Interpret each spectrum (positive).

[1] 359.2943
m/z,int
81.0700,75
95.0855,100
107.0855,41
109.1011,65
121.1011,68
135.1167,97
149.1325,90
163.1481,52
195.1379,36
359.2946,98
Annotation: Ion formula C24H39O2+; adduct and structure open. Confidence 1.00. tR 400 s.
Peaks: 81.0700 C6H9+ | 95.0855 C7H11+ | 107.0855 C8H11+ | 109.1011 C8H13+ | 121.1011 C9H13+ | 135.1167 C10H15+ | 149.1325 C11H17+ | 163.1481 C12H19+ loss of C12H20O2 | 195.1379 C12H19O2+ loss of C12H20 | 359.2946 C24H39O2+ precursor

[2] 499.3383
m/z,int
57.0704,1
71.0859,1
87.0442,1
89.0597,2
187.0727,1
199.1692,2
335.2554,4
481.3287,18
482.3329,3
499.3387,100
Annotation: Ion C29H48NaO5+, likely [M+Na]+ of C29H48O5; structure open. Confidence 0.94. tR 409 s.
Candidates for C29H48O5 [M+Na]+, with the chance of each: 0.21 CC1=C(C)C(=O)C(CCC(C)(O)CCCC(C)CCCC(C)CCCC(C)C(=O)O)=C(C)C1=O | 0.09 Cc1c(C)c2c(c(C)c1O)CCC(C)(CCCC(C)CCCC(C)(O)CCCC(C)C(=O)O)O2 (in silico) | 0.70 none of these
Peaks: 57.0704 C4H9+ | 71.0859 C5H11+ | 87.0442 C4H7O2+ | 187.0727 C10H12NaO2+ | 199.1692 C12H23O2+ | 335.2554 C19H36NaO3+ loss of C10H12O2 | 481.3287 C29H46NaO4+ loss of H2O | 499.3387 C29H48NaO5+ precursor

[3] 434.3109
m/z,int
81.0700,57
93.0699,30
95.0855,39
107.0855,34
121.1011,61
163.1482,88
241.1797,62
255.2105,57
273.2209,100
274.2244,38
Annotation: Ion C22H44NO7+, likely [M+NH4]+ of C22H40O7; structure open. Confidence 0.91. tR 412 s.
Peaks: 81.0700 C6H9+ | 93.0699 C7H9+ | 95.0855 C7H11+ | 107.0855 C8H11+ | 121.1011 C9H13+ | 163.1482 C12H19+ | 241.1797 C14H25O3+ loss of C8H19NO4 | 255.2105 C19H27+ loss of C3H17NO7 | 273.2209 C19H29O+ loss of C3H15NO6

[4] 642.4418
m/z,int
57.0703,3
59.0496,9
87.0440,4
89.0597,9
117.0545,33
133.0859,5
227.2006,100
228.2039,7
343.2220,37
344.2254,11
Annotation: Ion C31H64NO12+, likely [M+NH4]+ of C31H60O12; structure open. Class: Carboxylic acids and derivatives. Confidence 0.97. tR 424 s.
Candidates for C31H60O12 [M+NH4]+, with the chance of each: 0.49 CCCCCCCCCCCC(=O)OCCOCCOCCOCCOCCOCCOCCOCCOCCC(=O)O | 0.25 CCCCCCCCCCCC(=O)OCCOCCOCCOCCOCCOCCOCCOCCOCC(=O)OC | 0.26 none of these
Peaks: 59.0496 C3H7O+ | 87.0440 C4H7O2+ | 89.0597 C4H9O2+ | 117.0545 C5H9O3+ | 227.2006 C14H27O2+

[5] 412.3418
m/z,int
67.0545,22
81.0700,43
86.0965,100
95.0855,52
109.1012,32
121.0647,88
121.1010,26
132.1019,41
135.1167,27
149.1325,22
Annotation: Level 3: related to the [M+H]+ ion of Leu-C16:0, CCCCCCCCCCCCCCCC(=O)NC(CC(C)C)C(=O)O, with +C2H2O (+42.0106 Da). That gives C24H45NO4 ([M+H]+). The formula is firmer than the structure. tR 427 s.
Peaks: 67.0545 C5H7+ | 81.0700 C6H9+ | 86.0965 C5H12N+ | 95.0855 C7H11+ | 109.1012 C8H13+ | 121.0647 C8H9O+ | 121.1010 C9H13+ | 132.1019 C6H14NO2+ | 135.1167 C10H15+ | 149.1325 C11H17+

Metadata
Source: Homo sapiens
Acquired on: Q Exactive
Study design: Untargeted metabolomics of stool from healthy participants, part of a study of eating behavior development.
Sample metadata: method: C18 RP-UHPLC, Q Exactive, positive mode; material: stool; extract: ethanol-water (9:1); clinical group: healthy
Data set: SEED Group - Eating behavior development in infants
Keywords: Metabolomics
